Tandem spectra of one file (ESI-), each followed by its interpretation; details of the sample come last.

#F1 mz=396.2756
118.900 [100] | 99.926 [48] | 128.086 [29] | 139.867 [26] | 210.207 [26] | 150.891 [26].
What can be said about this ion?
No annotation. CE 27.5.

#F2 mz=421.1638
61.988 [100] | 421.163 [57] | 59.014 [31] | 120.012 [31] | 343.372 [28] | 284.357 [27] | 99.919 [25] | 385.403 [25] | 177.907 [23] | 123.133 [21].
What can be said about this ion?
Unknown. CE 27.5.

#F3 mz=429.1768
59.014 [100] <C2H3O2-> | 249.113 [50] <C14H17O4- (C6H12O6 lost)> | 71.014 [40] <C3H3O2-> | 172.073 [33] | 89.025 [32] <C3H5O3-> | 205.123 [20] <C13H17O2-> | 113.024 [20] <C5H5O3-> | 101.025 [17] <C4H5O3-> | 50.931 [17].
Best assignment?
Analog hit: 12:4+3O fatty acyl hexoside | O=C(O)CC1CCC(=O)C1CC=CCCOC1OC(CO)C(O)C(O)C1O | [M-H]- | delta +42.0106 | +C2H2O. (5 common, 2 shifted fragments) Likely C20H30O10, observed as [M-H]-. Most simply an acetyl group added, position undetermined. The scaffold is a hypothesis. CE 27.5.

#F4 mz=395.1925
263.150 [100] <C12H23O6- (C5H8O4 lost)> | 395.192 [88] <C17H31O10- (precursor)> | 101.024 [64] <C4H5O3-> | 71.014 [58] <C3H3O2-> | 73.030 [33] <C3H5O2-> | 59.014 [33] <C2H3O2-> | 85.030 [30] <C4H5O2-> | 161.046 [26] <C6H9O5-> | 113.025 [19] <C5H5O3-> | 99.009 [15] <C4H3O3-> | 83.014 [13] <C4H3O2-> | 89.024 [11] <C3H5O3-> | 264.154 [7] | 159.030 [7] <C6H7O5-> | 57.035 [6] <C3H5O-> | 55.019 [5] <C3H3O-> | 97.029 [5] <C5H5O2-> | 125.025 [4] <C6H5O3-> | 95.014 [4] | 87.009 [3].
What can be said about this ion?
The ion is C17H31O10-. Class: Fatty Acyls. CE 27.5.

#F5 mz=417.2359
373.210 [100] <C16H29N4O6- (C2H4O lost)> | 130.088 [59] <C6H12NO2-> | 143.119 [43] <C7H15N2O-> | 103.052 [41] <C3H7N2O2-> | 242.188 [41] <C12H24N3O2- (C6H9NO5 lost)> | 417.235 [29] <C18H33N4O7- (precursor)> | 73.041 [25] <C2H5N2O-> | 242.115 [17] <C10H16N3O4- (C8H17NO3 lost)> | 299.209 [14] <C14H27N4O3- (C4H6O4 lost)> | 343.199 [13] <C15H27N4O5- (C3H6O2 lost)> | 187.109 [11] <C8H15N2O3-> | 374.212 [11] | 155.083 [11] <C7H11N2O2-> | 71.025 [10] <C2H3N2O-> | 74.025 [8] <C2H4NO2-> | 169.098 [8] <C8H13N2O2-> | 355.202 [6] | 129.104 [6] <C6H13N2O-> | 127.088 [5] <C6H11N2O-> | 104.035 [5] <C3H6NO3-> | 387.223 [5] | 111.020 [4] <C4H3N2O2-> | 138.056 [4] <C7H8NO2-> | 125.072 [4] <C6H9N2O-> | 172.109 [4] <C7H14N3O2-> | 252.172 [4] | 155.119 [4] | 85.041 [3] | 112.077 [3] | 330.203 [3].
Annotation?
Ion formula probably C18H33N4O7-. CE 27.5.

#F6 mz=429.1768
267.124 [100] <C14H19O5- (C6H10O5 lost)> | 59.014 [98] <C2H3O2-> | 223.134 [67] <C13H19O3-> | 187.113 [13] <C13H15O-> | 71.014 [13] <C3H3O2-> | 130.088 [11] | 89.024 [8] <C3H5O3-> | 411.225 [7] | 101.024 [7] <C4H5O3-> | 113.025 [7] <C5H5O3-> | 207.102 [7] <C12H15O3-> | 107.050 [7] <C7H7O-> | 205.123 [7] <C13H17O2-> | 249.113 [6] | 161.097 [6] <C11H13O-> | 57.035 [6] <C3H5O-> | 268.128 [6] | 87.009 [5] <C3H3O3-> | 399.263 [5] | 224.137 [5] | 309.134 [5] | 127.051 [5] | 83.014 [5] <C4H3O2-> | 161.134 [5] <C12H17-> | 73.030 [4] <C3H5O2-> | 429.175 [4] <C20H29O10- (precursor)> | 85.030 [4] <C4H5O2-> | 97.066 [4] <C6H9O-> | 119.035 [4] <C4H7O4-> | 135.045 [4] | 163.113 [4].
What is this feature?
Ion C20H29O10-, likely [M-H]- of C20H30O10; structure open. CE 27.5.

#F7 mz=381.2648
199.134 [100] <C11H19O3- (C11H18O2 lost)> | 181.124 [34] <C11H17O2-> | 179.108 [13] <C11H15O2-> | 200.138 [7] | 381.265 [5] <C22H37O5- (precursor)> | 170.059 [4] | 182.127 [3] | 363.255 [3].
Best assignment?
The ion is C22H37O5-. CE 27.5.

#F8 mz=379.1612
379.161 [100] <C16H27O10- (precursor)> | 71.014 [97] <C3H3O2-> | 247.119 [79] <C11H19O6- (C5H8O4 lost)> | 101.025 [52] <C4H5O3-> | 59.014 [44] <C2H3O2-> | 161.046 [43] <C6H9O5-> | 85.030 [42] <C4H5O2-> | 73.029 [36] <C3H5O2-> | 113.025 [33] <C5H5O3-> | 89.024 [30] <C3H5O3-> | 99.009 [16] <C4H3O3-> | 159.030 [13] <C6H7O5-> | 130.087 [10] | 83.014 [8] <C4H3O2-> | 55.019 [8] <C3H3O-> | 320.044 [7] | 233.068 [6] <C9H13O7- (C7H14O3 lost)> | 174.055 [6] | 278.817 [5].
Identity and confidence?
Precursor ion composition C16H27O10-; no structure assigned. CE 27.5.

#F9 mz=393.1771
89.024 [100] <C3H5O3-> | 59.014 [81] <C2H3O2-> | 71.014 [60] <C3H3O2-> | 149.046 [47] <C5H9O5-> | 101.025 [32] <C4H5O3-> | 99.009 [25] <C4H3O3-> | 393.176 [19] <C17H29O10- (precursor)> | 73.030 [17] <C3H5O2-> | 131.035 [17] <C5H7O4-> | 113.025 [16] <C5H5O3-> | 119.035 [14] <C4H7O4-> | 191.057 [11] <C7H11O6-> | 85.030 [7] <C4H5O2-> | 179.056 [7] <C6H11O6-> | 161.046 [5] <C6H9O5-> | 143.035 [4] <C6H7O4-> | 125.024 [4] <C6H5O3-> | 72.993 [3].
Best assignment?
The ion is C17H29O10-. Class: Fatty Acyls. CE 27.5.

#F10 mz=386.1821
71.014 [100] <C3H3O2-> | 59.014 [63] <C2H3O2-> | 128.036 [55] <C5H6NO3-> | 130.088 [54] <C6H12NO2-> | 101.025 [48] <C4H5O3-> | 113.024 [47] <C5H5O3-> | 74.025 [46] <C2H4NO2-> | 161.046 [42] <C6H9O5-> | 256.202 [41] | 357.213 [39] | 73.041 [37] | 85.030 [36] <C4H5O2-> | 73.030 [31] <C3H5O2-> | 89.024 [29] <C3H5O3-> | 88.040 [29] <C3H6NO2-> | 143.119 [27] | 103.052 [25] | 169.099 [18] | 99.009 [17] <C4H3O3-> | 129.104 [15] | 199.182 [14] | 187.108 [12] | 83.014 [12] <C4H3O2-> | 116.072 [11] <C5H10NO2-> | 163.040 [11] <C9H7O3-> | 159.031 [11] <C6H7O5-> | 208.134 [10] <C12H18NO2- (C6H10O6 lost)> | 82.030 [10] <C4H4NO-> | 313.225 [9] | 57.034 [8] <C3H5O-> | 157.137 [8] | 119.049 [8].
Identity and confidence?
The ion is C18H28NO8-. CE 27.5.

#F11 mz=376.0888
113.025 [100] <C5H5O3-> | 134.025 [66] <C7H4NO2-> | 108.046 [56] <C6H6NO-> | 69.035 [51] <C4H5O-> | 376.089 [41] <C14H18NO11- (precursor)> | 125.025 [31] <C6H5O3-> | 71.014 [29] <C3H3O2-> | 161.046 [21] <C6H9O5-> | 59.014 [19] <C2H3O2-> | 152.036 [18] <C7H6NO3-> | 89.025 [14] <C3H5O3-> | 101.025 [14] <C4H5O3-> | 157.015 [13] <C6H5O5-> | 314.090 [11] <C13H16NO8- (CH2O3 lost)> | 126.056 [11] <C6H8NO2-> | 316.067 [9] <C12H14NO9- (C2H4O2 lost)> | 119.035 [8] <C4H7O4-> | 66.035 [8] <C4H4N-> | 85.030 [7] <C4H5O2-> | 109.030 [7] <C6H5O2-> | 135.045 [5] <C8H7O2-> | 110.025 [5] <C5H4NO2-> | 332.100 [5] <C13H18NO9- (CO2 lost)> | 55.019 [4] | 95.014 [4] | 188.057 [4] | 136.004 [4] | 73.030 [4] | 125.996 [4] | 179.056 [3] | 139.004 [3] | 135.028 [3].
What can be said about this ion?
Ion C14H18NO11-, likely [M-H]- of C14H19NO11; structure open. CE 27.5.

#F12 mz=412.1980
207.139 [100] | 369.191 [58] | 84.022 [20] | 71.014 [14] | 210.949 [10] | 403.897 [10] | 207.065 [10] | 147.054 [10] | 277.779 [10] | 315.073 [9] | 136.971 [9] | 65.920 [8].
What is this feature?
Unassigned. CE 27.5.
